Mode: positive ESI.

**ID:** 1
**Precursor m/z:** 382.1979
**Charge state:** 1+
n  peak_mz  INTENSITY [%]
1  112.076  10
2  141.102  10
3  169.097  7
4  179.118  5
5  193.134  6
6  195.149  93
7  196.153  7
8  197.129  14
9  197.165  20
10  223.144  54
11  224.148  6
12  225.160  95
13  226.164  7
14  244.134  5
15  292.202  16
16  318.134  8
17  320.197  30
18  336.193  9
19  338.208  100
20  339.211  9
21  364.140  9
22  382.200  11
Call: Ion formula probably C18H28N3O6+. Another ion of the same compound would help confirm this. Confidence 0.62. Retention 3.5 min.
Assigned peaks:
- 112.076 C6H10NO+
- 141.102 C7H13N2O+
- 169.097 C8H13N2O2+
- 179.118 C10H15N2O+
- 193.134 C11H17N2O+ (C7H11NO5 lost)
- 195.149 C11H19N2O+ (C7H9NO5 lost)
- 197.129 C10H17N2O2+ (C8H11NO4 lost)
- 197.165 C11H21N2O+ (C7H7NO5 lost)
- 223.144 C12H19N2O2+ (C6H9NO4 lost)
- 225.160 C12H21N2O2+ (C6H7NO4 lost)
- 244.134 C15H18NO2+ (C3H10N2O4 lost)
- 292.202 C16H26N3O2+ (C2H2O4 lost)
- 318.134 C17H20NO5+ (CH8N2O lost)
- 320.197 C17H26N3O3+ (CH2O3 lost)
- 336.193 C17H26N3O4+ (CH2O2 lost)
- 338.208 C17H28N3O4+ (CO2 lost)
- 382.200 precursor

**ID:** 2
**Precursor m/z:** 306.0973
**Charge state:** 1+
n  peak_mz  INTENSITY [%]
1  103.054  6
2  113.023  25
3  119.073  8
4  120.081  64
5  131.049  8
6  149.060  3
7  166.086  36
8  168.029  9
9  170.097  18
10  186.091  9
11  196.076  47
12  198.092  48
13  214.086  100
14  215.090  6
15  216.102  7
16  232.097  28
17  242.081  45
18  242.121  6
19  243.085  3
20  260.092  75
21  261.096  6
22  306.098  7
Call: Likely formula C15H15NO6 ([M+H]+, ion C15H16NO6+). Class: Carboxylic acids and derivatives. Confidence 0.92. Retention 3.5 min.
Assigned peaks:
- 103.054 C8H7+
- 113.023 C5H5O3+ (C10H11NO3 lost)
- 120.081 C8H10N+ (C7H6O6 lost)
- 131.049 C9H7O+ (C6H9NO5 lost)
- 166.086 C9H12NO2+ (C6H4O4 lost)
- 168.029 C7H6NO4+ (C8H10O2 lost)
- 170.097 C12H12N+ (C3H4O6 lost)
- 186.091 C12H12NO+ (C3H4O5 lost)
- 196.076 C13H10NO+ (C2H6O5 lost)
- 198.092 C13H12NO+ (C2H4O5 lost)
- 214.086 C13H12NO2+ (C2H4O4 lost)
- 216.102 C13H14NO2+ (C2H2O4 lost)
- 232.097 C13H14NO3+ (C2H2O3 lost)
- 242.081 C14H12NO3+ (CH2O2 + H2O lost)
- 260.092 C14H14NO4+ (CH2O2 lost)
- 306.098 precursor

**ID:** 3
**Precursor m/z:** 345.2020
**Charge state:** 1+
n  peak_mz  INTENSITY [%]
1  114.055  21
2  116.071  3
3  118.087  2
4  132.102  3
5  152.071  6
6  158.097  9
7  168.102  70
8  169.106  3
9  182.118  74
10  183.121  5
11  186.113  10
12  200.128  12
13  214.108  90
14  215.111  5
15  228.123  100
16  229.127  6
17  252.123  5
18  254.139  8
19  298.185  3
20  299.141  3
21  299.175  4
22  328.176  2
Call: Likely formula C16H28N2O6 ([M+H]+, ion C16H29N2O6+). Class: Carboxylic acids and derivatives. Confidence 0.98. Retention 3.5 min.
Assigned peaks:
- 114.055 C5H8NO2+
- 152.071 C8H10NO2+ (C8H19NO4 lost)
- 158.097 C11H12N+ (C5H17NO6 lost)
- 168.102 C9H14NO2+ (C7H15NO4 lost)
- 182.118 C10H16NO2+ (C6H13NO4 lost)
- 186.113 C9H16NO3+ (C7H13NO3 lost)
- 200.128 C10H18NO3+ (C6H11NO3 lost)
- 214.108 C10H16NO4+ (C6H13NO2 lost)
- 228.123 C11H18NO4+ (C5H11NO2 lost)
- 252.123 C13H18NO4+ (C3H11NO2 lost)
- 254.139 C13H20NO4+ (C3H9NO2 lost)

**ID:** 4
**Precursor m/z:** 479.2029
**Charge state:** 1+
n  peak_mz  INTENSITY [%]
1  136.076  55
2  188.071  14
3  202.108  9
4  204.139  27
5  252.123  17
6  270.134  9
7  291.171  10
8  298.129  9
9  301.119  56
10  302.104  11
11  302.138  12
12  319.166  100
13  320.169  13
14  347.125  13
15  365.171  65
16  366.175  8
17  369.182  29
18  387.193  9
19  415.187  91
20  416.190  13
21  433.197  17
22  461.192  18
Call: Likely formula C23H30N2O9 ([M+H]+, ion C23H31N2O9+). Class: Carboxylic acids and derivatives. Confidence 0.95. Retention 3.5 min.
Assigned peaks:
- 136.076 C8H10NO+
- 188.071 C11H10NO2+
- 202.108 C9H16NO4+
- 204.139 C13H18NO+
- 252.123 C13H18NO4+
- 270.134 C13H20NO5+
- 291.171 C16H23N2O3+ (C7H8O6 lost)
- 298.129 C14H20NO6+ (C9H11NO3 lost)
- 301.119 C16H17N2O4+ (C7H14O5 lost)
- 319.166 C17H23N2O4+ (C6H8O5 lost)
- 347.125 C17H19N2O6+ (C6H12O3 lost)
- 365.171 C18H25N2O6+ (C5H6O3 lost)
- 369.182 C21H25N2O4+ (C2H6O5 lost)
- 387.193 C21H27N2O5+ (C2H4O4 lost)
- 415.187 C22H27N2O6+ (CH2O2 + H2O lost)
- 433.197 C22H29N2O7+ (CH2O2 lost)
- 461.192 C23H29N2O8+ (H2O lost)

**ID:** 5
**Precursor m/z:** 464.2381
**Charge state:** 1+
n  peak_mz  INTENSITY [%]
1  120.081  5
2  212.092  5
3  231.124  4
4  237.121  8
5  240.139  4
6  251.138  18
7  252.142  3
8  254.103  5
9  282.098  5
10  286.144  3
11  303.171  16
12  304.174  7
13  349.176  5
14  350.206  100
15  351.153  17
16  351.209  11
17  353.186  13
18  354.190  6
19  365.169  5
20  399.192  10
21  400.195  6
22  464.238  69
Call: Likely formula C21H35N3O7 ([M+Na]+, ion C21H35N3NaO7+). Class: Carboxylic acids and derivatives. Confidence 0.93. Retention 3.5 min.
Assigned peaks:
- 120.081 C8H10N+
- 212.092 C10H14NO4+
- 237.121 C10H18N2NaO3+
- 251.138 C11H20N2NaO3+
- 254.103 C12H16NO5+
- 282.098 C13H16NO6+ (C8H19N2NaO lost)
- 303.171 C17H23N2O3+ (C4H12NNaO4 lost)
- 349.176 C18H25N2O5+ (C3H10NNaO2 lost)
- 350.206 C16H29N3NaO4+ (C5H6O3 lost)
- 351.153 C15H24N2NaO6+ (C6H11NO lost)
- 365.169 C16H26N2NaO6+ (C5H9NO lost)
- 464.238 precursor

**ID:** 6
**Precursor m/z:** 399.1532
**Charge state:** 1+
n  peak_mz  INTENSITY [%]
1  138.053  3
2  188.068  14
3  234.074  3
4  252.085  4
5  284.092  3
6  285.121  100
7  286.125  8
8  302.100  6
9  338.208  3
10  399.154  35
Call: Likely formula C19H24N2O6 ([M+Na]+, ion C19H24N2NaO6+). Confidence 0.98. Retention 3.5 min.
Assigned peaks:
- 188.068 C9H11NNaO2+
- 252.085 C10H15NNaO5+ (C9H9NO lost)
- 285.121 C14H18N2NaO3+ (C5H6O3 lost)
- 302.100 C14H17NNaO5+ (C5H7NO lost)
- 399.154 precursor

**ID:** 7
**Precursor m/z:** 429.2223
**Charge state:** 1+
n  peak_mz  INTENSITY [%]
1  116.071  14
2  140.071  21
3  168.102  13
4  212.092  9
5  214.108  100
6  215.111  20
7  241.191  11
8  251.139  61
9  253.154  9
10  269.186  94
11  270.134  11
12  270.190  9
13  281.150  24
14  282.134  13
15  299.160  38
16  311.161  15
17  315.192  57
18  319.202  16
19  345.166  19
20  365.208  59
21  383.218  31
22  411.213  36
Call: Likely formula C20H32N2O8 ([M+H]+, ion C20H33N2O8+). Class: Carboxylic acids and derivatives. Confidence 0.93. Retention 3.6 min.
Assigned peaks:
- 116.071 C5H10NO2+
- 140.071 C7H10NO2+
- 168.102 C9H14NO2+
- 212.092 C10H14NO4+
- 214.108 C10H16NO4+
- 241.191 C13H25N2O2+ (C7H8O6 lost)
- 251.139 C13H19N2O3+ (C7H14O5 lost)
- 253.154 C13H21N2O3+ (C7H12O5 lost)
- 269.186 C14H25N2O3+ (C6H8O5 lost)
- 270.134 C13H20NO5+ (C7H13NO3 lost)
- 281.150 C14H21N2O4+ (C6H12O4 lost)
- 282.134 C14H20NO5+ (C6H13NO3 lost)
- 299.160 C14H23N2O5+ (C6H10O3 lost)
- 311.161 C15H23N2O5+ (C5H10O3 lost)
- 315.192 C15H27N2O5+ (C5H6O3 lost)
- 319.202 C18H27N2O3+ (C2H6O5 lost)
- 345.166 C15H25N2O7+ (C5H8O lost)
- 365.208 C19H29N2O5+ (CH2O2 + H2O lost)
- 383.218 C19H31N2O6+ (CH2O2 lost)
- 411.213 C20H31N2O7+ (H2O lost)

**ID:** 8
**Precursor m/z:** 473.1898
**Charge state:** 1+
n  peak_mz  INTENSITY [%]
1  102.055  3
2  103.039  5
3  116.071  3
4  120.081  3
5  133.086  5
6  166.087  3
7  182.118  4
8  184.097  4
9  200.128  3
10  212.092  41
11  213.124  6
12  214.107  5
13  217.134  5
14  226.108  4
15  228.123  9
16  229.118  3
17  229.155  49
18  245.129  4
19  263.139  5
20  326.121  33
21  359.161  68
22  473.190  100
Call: Likely formula C22H30N2O8 ([M+Na]+, ion C22H30N2NaO8+). Class: Carboxylic acids and derivatives. Another ion of the same compound would help confirm this. Confidence 0.91. Retention 3.6 min.
Assigned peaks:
- 103.039 C4H7O3+
- 120.081 C8H10N+
- 133.086 C6H13O3+
- 182.118 C10H16NO2+
- 184.097 C9H14NO3+
- 200.128 C10H18NO3+
- 212.092 C10H14NO4+
- 213.124 C10H17N2O3+
- 214.107 C10H16NO4+
- 217.134 C13H17N2O+
- 226.108 C11H16NO4+
- 228.123 C11H18NO4+
- 229.155 C11H21N2O3+
- 245.129 C14H17N2O2+
- 263.139 C14H19N2O3+
- 326.121 C13H21NNaO7+ (C9H9NO lost)
- 359.161 C19H23N2O5+ (C3H7NaO3 lost)
- 473.190 precursor

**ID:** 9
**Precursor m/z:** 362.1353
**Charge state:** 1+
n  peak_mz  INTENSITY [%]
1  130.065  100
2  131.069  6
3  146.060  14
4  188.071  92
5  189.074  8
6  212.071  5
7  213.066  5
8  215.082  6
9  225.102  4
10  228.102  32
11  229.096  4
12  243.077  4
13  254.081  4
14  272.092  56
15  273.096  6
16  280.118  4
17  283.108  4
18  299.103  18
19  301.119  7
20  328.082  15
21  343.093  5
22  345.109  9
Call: The ion is C17H20N3O6+. Confidence 0.99. Retention 3.6 min.
Assigned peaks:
- 130.065 C9H8N+
- 146.060 C9H8NO+
- 188.071 C11H10NO2+ (C6H10N2O4 lost)
- 212.071 C13H10NO2+ (C4H10N2O4 lost)
- 213.066 C12H9N2O2+ (C5H11NO4 lost)
- 215.082 C12H11N2O2+ (C5H9NO4 lost)
- 228.102 C14H14NO2+ (C3H6N2O4 lost)
- 272.092 C15H14NO4+ (C2H6N2O2 lost)
- 299.103 C16H15N2O4+ (CH5NO2 lost)
- 301.119 C16H17N2O4+ (CH3NO2 lost)
- 345.109 C17H17N2O6+ (NH3 lost)

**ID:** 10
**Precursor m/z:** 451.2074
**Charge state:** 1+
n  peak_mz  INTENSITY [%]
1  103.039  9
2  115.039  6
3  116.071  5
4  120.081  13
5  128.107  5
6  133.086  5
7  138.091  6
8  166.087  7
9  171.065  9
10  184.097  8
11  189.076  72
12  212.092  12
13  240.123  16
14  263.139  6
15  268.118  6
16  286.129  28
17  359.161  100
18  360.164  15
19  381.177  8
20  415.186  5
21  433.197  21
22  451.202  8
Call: Likely formula C22H30N2O8 ([M+H]+, ion C22H31N2O8+). Class: Carboxylic acids and derivatives. Confidence 0.98. Retention 3.6 min.
Assigned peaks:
- 103.039 C4H7O3+
- 115.039 C5H7O3+
- 116.071 C5H10NO2+
- 120.081 C8H10N+
- 128.107 C7H14NO+
- 133.086 C6H13O3+
- 138.091 C8H12NO+
- 166.087 C9H12NO2+
- 171.065 C8H11O4+
- 184.097 C9H14NO3+
- 189.076 C8H13O5+
- 212.092 C10H14NO4+
- 240.123 C12H18NO4+
- 263.139 C14H19N2O3+ (C8H12O5 lost)
- 268.118 C13H18NO5+ (C9H13NO3 lost)
- 286.129 C13H20NO6+ (C9H11NO2 lost)
- 359.161 C19H23N2O5+ (C3H8O3 lost)
- 415.186 C22H27N2O6+ (2 H2O lost)
- 433.197 C22H29N2O7+ (H2O lost)

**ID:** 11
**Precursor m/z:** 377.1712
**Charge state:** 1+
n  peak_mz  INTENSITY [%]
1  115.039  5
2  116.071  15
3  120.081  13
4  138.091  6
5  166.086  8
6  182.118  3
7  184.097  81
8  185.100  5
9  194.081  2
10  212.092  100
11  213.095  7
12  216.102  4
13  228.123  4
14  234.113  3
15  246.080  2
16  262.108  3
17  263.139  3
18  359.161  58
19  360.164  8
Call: Likely formula C19H24N2O6 ([M+H]+, ion C19H25N2O6+). Class: Carboxylic acids and derivatives. Confidence 1.00. Retention 3.6 min.
Assigned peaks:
- 115.039 C5H7O3+
- 116.071 C5H10NO2+
- 120.081 C8H10N+
- 138.091 C8H12NO+
- 166.086 C9H12NO2+
- 184.097 C9H14NO3+ (C10H11NO3 lost)
- 212.092 C10H14NO4+ (C9H11NO2 lost)
- 359.161 C19H23N2O5+ (H2O lost)
Chance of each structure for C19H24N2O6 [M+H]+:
- O=C(O)CCCC(=O)N1CCCC1C(=O)NC(Cc1ccccc1)C(=O)O (in silico) (0.16)
- not listed (0.84)

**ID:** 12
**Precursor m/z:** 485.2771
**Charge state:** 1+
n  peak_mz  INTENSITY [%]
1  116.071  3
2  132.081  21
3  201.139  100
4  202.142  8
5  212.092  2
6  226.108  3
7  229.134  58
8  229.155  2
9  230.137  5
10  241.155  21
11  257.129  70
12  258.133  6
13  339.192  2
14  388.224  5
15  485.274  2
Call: Likely formula C26H36N4O5 ([M+H]+, ion C26H37N4O5+). Class: Carboxylic acids and derivatives. Confidence 0.95. Retention 3.6 min.
Assigned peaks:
- 132.081 C9H10N+
- 201.139 C13H17N2+
- 229.134 C14H17N2O+
- 241.155 C12H21N2O3+
- 257.129 C15H17N2O2+
- 388.224 C21H30N3O4+ (C5H7NO lost)
- 485.274 precursor

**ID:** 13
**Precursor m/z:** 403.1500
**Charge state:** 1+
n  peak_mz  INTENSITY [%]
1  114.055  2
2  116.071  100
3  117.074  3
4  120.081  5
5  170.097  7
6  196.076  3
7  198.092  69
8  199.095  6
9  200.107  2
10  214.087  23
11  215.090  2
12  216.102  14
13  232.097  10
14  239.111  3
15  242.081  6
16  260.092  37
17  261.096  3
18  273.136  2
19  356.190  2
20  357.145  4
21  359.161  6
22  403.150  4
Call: Likely formula C20H22N2O7 ([M+H]+, ion C20H23N2O7+). Class: Carboxylic acids and derivatives. Confidence 0.79. Retention 3.7 min.
Assigned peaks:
- 116.071 C5H10NO2+
- 120.081 C8H10N+
- 170.097 C12H12N+
- 198.092 C13H12NO+
- 214.087 C13H12NO2+ (C7H11NO5 lost)
- 216.102 C13H14NO2+ (C7H9NO5 lost)
- 232.097 C13H14NO3+ (C7H9NO4 lost)
- 242.081 C14H12NO3+ (C6H11NO4 lost)
- 260.092 C14H14NO4+ (C6H9NO3 lost)
- 357.145 C19H21N2O5+ (CH2O2 lost)
- 359.161 C19H23N2O5+ (CO2 lost)
- 403.150 precursor

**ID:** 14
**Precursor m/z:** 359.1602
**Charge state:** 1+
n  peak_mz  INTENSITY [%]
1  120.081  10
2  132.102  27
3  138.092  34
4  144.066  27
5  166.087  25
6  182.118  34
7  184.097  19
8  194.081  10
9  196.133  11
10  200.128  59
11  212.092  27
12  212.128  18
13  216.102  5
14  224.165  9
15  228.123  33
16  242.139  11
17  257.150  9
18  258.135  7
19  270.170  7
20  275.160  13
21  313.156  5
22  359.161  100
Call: Ion formula probably C19H23N2O5+. Confidence 0.80. Retention 3.7 min.
Assigned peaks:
- 120.081 C8H10N+
- 132.102 C6H14NO2+
- 138.092 C8H12NO+
- 144.066 C6H10NO3+
- 166.087 C9H12NO2+ (C10H11NO3 lost)
- 182.118 C10H16NO2+ (C9H7NO3 lost)
- 184.097 C9H14NO3+ (C10H9NO2 lost)
- 194.081 C10H12NO3+ (C9H11NO2 lost)
- 196.133 C11H18NO2+ (C8H5NO3 lost)
- 200.128 C10H18NO3+ (C9H5NO2 lost)
- 212.092 C10H14NO4+ (C9H9NO lost)
- 212.128 C11H18NO3+ (C8H5NO2 lost)
- 216.102 C13H14NO2+ (C6H9NO3 lost)
- 228.123 C11H18NO4+ (C8H5NO lost)
- 313.156 C18H21N2O3+ (CH2O2 lost)
- 359.161 precursor

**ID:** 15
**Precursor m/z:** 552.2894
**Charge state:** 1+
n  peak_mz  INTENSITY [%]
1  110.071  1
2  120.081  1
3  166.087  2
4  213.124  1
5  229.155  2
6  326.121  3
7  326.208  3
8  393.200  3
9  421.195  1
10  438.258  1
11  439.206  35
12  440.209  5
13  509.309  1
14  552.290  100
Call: Likely formula C25H43N3O9 ([M+Na]+, ion C25H43N3NaO9+). Class: Carboxylic acids and derivatives. Another ion of the same compound would help confirm this. Confidence 0.91. Retention 3.7 min.
Assigned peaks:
- 166.087 C9H12NO2+
- 229.155 C11H21N2O3+
- 326.121 C13H21NNaO7+
- 326.208 C16H28N3O4+
- 393.200 C18H30N2NaO6+ (C7H13NO3 lost)
- 439.206 C19H32N2NaO8+ (C6H11NO lost)
- 552.290 precursor

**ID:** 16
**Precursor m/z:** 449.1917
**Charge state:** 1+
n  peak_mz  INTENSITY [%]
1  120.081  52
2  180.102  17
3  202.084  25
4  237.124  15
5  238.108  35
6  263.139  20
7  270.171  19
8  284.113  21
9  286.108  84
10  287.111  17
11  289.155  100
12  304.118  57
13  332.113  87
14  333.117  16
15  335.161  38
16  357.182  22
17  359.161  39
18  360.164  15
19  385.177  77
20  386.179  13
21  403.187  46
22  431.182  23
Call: Likely formula C22H28N2O8 ([M+H]+, ion C22H29N2O8+). Class: Carboxylic acids and derivatives. Confidence 0.93. Retention 3.7 min.
Assigned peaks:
- 120.081 C8H10N+
- 180.102 C10H14NO2+
- 237.124 C12H17N2O3+
- 238.108 C12H16NO4+
- 263.139 C14H19N2O3+ (C8H10O5 lost)
- 270.171 C14H24NO4+ (C8H5NO4 lost)
- 284.113 C13H18NO6+ (C9H11NO2 lost)
- 286.108 C16H16NO4+ (C6H13NO4 lost)
- 289.155 C16H21N2O3+ (C6H8O5 lost)
- 304.118 C16H18NO5+ (C6H11NO3 lost)
- 332.113 C17H18NO6+ (C5H11NO2 lost)
- 335.161 C17H23N2O5+ (C5H6O3 lost)
- 357.182 C20H25N2O4+ (C2H4O4 lost)
- 359.161 C19H23N2O5+ (C3H6O3 lost)
- 385.177 C21H25N2O5+ (CH2O2 + H2O lost)
- 403.187 C21H27N2O6+ (CH2O2 lost)
- 431.182 C22H27N2O7+ (H2O lost)

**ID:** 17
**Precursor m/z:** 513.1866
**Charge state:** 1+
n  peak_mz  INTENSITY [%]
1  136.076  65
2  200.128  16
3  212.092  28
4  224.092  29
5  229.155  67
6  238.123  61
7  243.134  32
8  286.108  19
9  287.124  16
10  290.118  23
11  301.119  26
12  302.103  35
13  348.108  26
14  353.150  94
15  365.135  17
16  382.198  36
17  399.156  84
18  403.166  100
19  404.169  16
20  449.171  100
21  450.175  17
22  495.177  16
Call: Likely formula C26H28N2O9 ([M+H]+, ion C26H29N2O9+). Class: Carboxylic acids and derivatives. Confidence 0.90. Retention 3.7 min.
Assigned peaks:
- 136.076 C8H10NO+
- 200.128 C10H18NO3+
- 212.092 C10H14NO4+
- 224.092 C11H14NO4+
- 229.155 C11H21N2O3+
- 238.123 C16H16NO+
- 243.134 C11H19N2O4+
- 286.108 C16H16NO4+
- 287.124 C12H19N2O6+
- 290.118 C19H16NO2+
- 301.119 C16H17N2O4+
- 302.103 C16H16NO5+
- 348.108 C17H18NO7+ (C9H11NO2 lost)
- 353.150 C20H21N2O4+ (C6H8O5 lost)
- 365.135 C17H21N2O7+ (C9H8O2 lost)
- 399.156 C21H23N2O6+ (C5H6O3 lost)
- 403.166 C24H23N2O4+ (C2H6O5 lost)
- 449.171 C25H25N2O6+ (CH2O2 + H2O lost)
- 495.177 C26H27N2O8+ (H2O lost)

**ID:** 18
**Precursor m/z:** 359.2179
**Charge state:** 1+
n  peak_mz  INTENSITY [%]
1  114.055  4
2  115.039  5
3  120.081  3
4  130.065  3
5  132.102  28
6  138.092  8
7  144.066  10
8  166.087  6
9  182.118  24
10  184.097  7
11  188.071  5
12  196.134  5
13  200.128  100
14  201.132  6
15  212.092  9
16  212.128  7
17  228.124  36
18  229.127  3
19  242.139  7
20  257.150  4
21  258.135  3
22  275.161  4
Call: Likely formula C17H30N2O6 ([M+H]+, ion C17H31N2O6+). Class: Carboxylic acids and derivatives. Confidence 0.96. Retention 3.7 min.
Assigned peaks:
- 115.039 C5H7O3+
- 132.102 C6H14NO2+
- 138.092 C8H12NO+
- 144.066 C6H10NO3+
- 166.087 C9H12NO2+ (C8H19NO4 lost)
- 182.118 C10H16NO2+ (C7H15NO4 lost)
- 184.097 C9H14NO3+ (C8H17NO3 lost)
- 188.071 C11H10NO2+ (C6H21NO4 lost)
- 196.134 C11H18NO2+ (C6H13NO4 lost)
- 200.128 C10H18NO3+ (C7H13NO3 lost)
- 212.092 C10H14NO4+ (C7H17NO2 lost)
- 212.128 C11H18NO3+ (C6H13NO3 lost)
- 228.124 C11H18NO4+ (C6H13NO2 lost)
- 242.139 C12H20NO4+ (C5H11NO2 lost)
- 275.161 C12H23N2O5+ (C5H8O lost)

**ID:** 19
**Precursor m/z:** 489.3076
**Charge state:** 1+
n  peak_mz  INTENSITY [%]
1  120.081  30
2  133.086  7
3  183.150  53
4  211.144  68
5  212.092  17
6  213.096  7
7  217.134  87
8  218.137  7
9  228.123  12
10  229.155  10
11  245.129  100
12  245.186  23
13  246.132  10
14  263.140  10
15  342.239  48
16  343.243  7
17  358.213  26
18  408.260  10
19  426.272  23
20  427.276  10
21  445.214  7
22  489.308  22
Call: Likely formula C26H40N4O5 ([M+H]+, ion C26H41N4O5+). Class: Polypeptides. Confidence 0.96. Retention 3.8 min.
Assigned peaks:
- 120.081 C8H10N+
- 183.150 C10H19N2O+
- 211.144 C11H19N2O2+
- 212.092 C10H14NO4+
- 217.134 C13H17N2O+
- 228.123 C11H18NO4+
- 229.155 C11H21N2O3+
- 245.129 C14H17N2O2+
- 245.186 C12H25N2O3+
- 263.140 C14H19N2O3+
- 342.239 C17H32N3O4+ (C9H9NO lost)
- 358.213 C20H28N3O3+ (C6H13NO2 lost)
- 489.308 precursor

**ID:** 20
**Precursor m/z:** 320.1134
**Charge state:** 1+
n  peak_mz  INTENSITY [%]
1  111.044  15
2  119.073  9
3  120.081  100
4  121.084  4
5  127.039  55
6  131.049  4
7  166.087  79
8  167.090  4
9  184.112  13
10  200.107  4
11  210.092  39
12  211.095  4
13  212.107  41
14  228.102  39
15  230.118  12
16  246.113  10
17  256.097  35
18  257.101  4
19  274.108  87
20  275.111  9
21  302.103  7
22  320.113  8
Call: Likely formula C16H17NO6 ([M+H]+, ion C16H18NO6+). Class: Carboxylic acids and derivatives. Confidence 0.97. Retention 3.8 min.
Assigned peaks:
- 111.044 C6H7O2+
- 120.081 C8H10N+
- 127.039 C6H7O3+ (C10H11NO3 lost)
- 131.049 C9H7O+ (C7H11NO5 lost)
- 166.087 C9H12NO2+ (C7H6O4 lost)
- 184.112 C13H14N+ (C3H4O6 lost)
- 210.092 C14H12NO+ (C2H6O5 lost)
- 212.107 C14H14NO+ (C2H4O5 lost)
- 228.102 C14H14NO2+ (C2H4O4 lost)
- 230.118 C14H16NO2+ (C2H2O4 lost)
- 246.113 C14H16NO3+ (C2H2O3 lost)
- 256.097 C15H14NO3+ (CH2O2 + H2O lost)
- 274.108 C15H16NO4+ (CH2O2 lost)
- 302.103 C16H16NO5+ (H2O lost)
- 320.113 precursor

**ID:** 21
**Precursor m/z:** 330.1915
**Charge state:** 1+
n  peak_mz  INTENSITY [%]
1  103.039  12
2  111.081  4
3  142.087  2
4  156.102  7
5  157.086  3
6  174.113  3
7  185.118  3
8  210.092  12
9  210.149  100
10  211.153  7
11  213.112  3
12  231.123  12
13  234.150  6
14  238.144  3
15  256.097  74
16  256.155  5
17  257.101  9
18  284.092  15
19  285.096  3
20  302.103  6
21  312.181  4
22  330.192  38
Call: The ion is C16H28NO6+. Class: Carboxylic acids and derivatives. Confidence 0.99. Retention 3.8 min.
Assigned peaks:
- 103.039 C4H7O3+
- 156.102 C8H14NO2+ (C8H14O4 lost)
- 210.149 C12H20NO2+ (C4H8O4 lost)
- 231.123 C11H19O5+ (C5H9NO lost)
- 234.150 C14H20NO2+ (C2H8O4 lost)
- 256.155 C13H22NO4+ (C3H6O2 lost)
- 312.181 C16H26NO5+ (H2O lost)
- 330.192 precursor

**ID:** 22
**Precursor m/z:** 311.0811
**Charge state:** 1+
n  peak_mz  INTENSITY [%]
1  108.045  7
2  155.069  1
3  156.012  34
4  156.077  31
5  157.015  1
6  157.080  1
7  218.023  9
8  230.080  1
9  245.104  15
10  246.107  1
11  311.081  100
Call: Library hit: Sulfadimethoxine; C12H14N4O4S; [M+H]+; COc1cc(NS(=O)(=O)c2ccc(N)cc2)nc(OC)n1. (Benzenoids > Benzene and substituted derivatives). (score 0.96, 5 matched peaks). Retention 3.8 min.
Assigned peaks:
- 108.045 C6H6NO+
- 156.012 C6H6NO2S+ (*S(=O)(=O)c1ccc(N)cc1)
- 156.077 C6H10N3O2+ (*Nc1cc(OC)nc(OC)n1)
- 218.023 C6H8N3O4S+ (*S(=O)(=O)Nc1cc(OC)nc(OC)n1)
- 245.104 C12H13N4O2+ (H2O2S lost)
- 311.081 precursor

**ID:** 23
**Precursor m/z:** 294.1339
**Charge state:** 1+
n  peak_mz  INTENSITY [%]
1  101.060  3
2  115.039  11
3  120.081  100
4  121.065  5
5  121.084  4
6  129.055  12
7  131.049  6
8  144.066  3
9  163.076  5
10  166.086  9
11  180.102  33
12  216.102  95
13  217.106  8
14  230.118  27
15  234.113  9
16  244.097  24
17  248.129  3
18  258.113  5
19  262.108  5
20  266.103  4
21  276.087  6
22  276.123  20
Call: Likely formula C15H19NO5 ([M+H]+, ion C15H20NO5+). Class: Carboxylic acids and derivatives. Confidence 0.98. Retention 3.8 min.
Assigned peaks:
- 115.039 C5H7O3+ (C10H13NO2 lost)
- 120.081 C8H10N+ (C7H10O5 lost)
- 121.065 C8H9O+ (C7H11NO4 lost)
- 129.055 C6H9O3+ (C9H11NO2 lost)
- 131.049 C9H7O+ (C6H13NO4 lost)
- 163.076 C10H11O2+ (C5H9NO3 lost)
- 166.086 C9H12NO2+ (C6H8O3 lost)
- 180.102 C10H14NO2+ (C5H6O3 lost)
- 216.102 C13H14NO2+ (C2H6O3 lost)
- 230.118 C14H16NO2+ (CH2O2 + H2O lost)
- 234.113 C13H16NO3+ (C2H4O2 lost)
- 244.097 C14H14NO3+ (CH6O2 lost)
- 258.113 C15H16NO3+ (2 H2O lost)
- 262.108 C14H16NO4+ (CH4O lost)
- 276.123 C15H18NO4+ (H2O lost)
Chance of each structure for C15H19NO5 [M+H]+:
- COC(=O)C(Cc1ccccc1)NC(=O)CC(C)C(=O)O (0.06)
- COC(=O)C(Cc1ccccc1)NC(=O)CCCC(=O)O (0.05)
- COC(=O)C(Cc1ccccc1)NC(=O)C(C)CC(=O)O (0.05)
- not listed (0.84)

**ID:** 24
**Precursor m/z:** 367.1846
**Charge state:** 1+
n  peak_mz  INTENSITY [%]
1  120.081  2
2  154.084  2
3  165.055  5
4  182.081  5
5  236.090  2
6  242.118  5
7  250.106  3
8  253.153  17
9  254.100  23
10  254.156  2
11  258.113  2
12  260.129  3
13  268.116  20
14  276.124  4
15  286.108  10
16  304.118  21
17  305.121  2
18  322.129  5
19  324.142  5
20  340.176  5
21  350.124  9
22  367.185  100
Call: Likely formula C16H28N2O6 ([M+Na]+, ion C16H28N2NaO6+). Class: Carboxylic acids and derivatives. Another ion of the same compound would help confirm this. Confidence 0.93. Retention 3.9 min.
Assigned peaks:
- 120.081 C8H10N+
- 154.084 C6H13NNaO2+
- 165.055 C9H9O3+
- 182.081 C9H12NO3+ (C7H16NNaO3 lost)
- 236.090 C10H15NNaO4+ (C6H13NO2 lost)
- 242.118 C15H16NO2+ (CH12NNaO4 lost)
- 250.106 C11H17NNaO4+ (C5H11NO2 lost)
- 253.153 C11H22N2NaO3+ (C5H6O3 lost)
- 254.100 C10H17NNaO5+ (C6H11NO lost)
- 258.113 C15H16NO3+ (CH12NNaO3 lost)
- 260.129 C15H18NO3+ (CH10NNaO3 lost)
- 268.116 C11H19NNaO5+ (C5H9NO lost)
- 276.124 C15H18NO4+ (CH10NNaO2 lost)
- 324.142 C14H23NNaO6+ (C2H5N lost)
- 367.185 precursor

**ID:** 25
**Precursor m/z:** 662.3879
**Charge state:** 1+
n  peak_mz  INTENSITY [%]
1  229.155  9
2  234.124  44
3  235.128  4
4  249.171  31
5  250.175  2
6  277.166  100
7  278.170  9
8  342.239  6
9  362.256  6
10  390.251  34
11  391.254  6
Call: No confident match or formula. Retention 3.9 min.

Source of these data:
Organism or sample type: Bradyrhizobium sp. CF659
MS platform: Q Exactive
Study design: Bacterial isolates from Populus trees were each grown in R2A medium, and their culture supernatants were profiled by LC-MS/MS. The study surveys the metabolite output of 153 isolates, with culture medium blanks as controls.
This injection: method: C18 reverse phase, positive mode, Q Exactive; medium: R2A; strain: Bradyrhizobium sp. CF659; material: culture supernatant; extract: methanol-water (1:1)
Title: Populus trees 153 microbial isolates
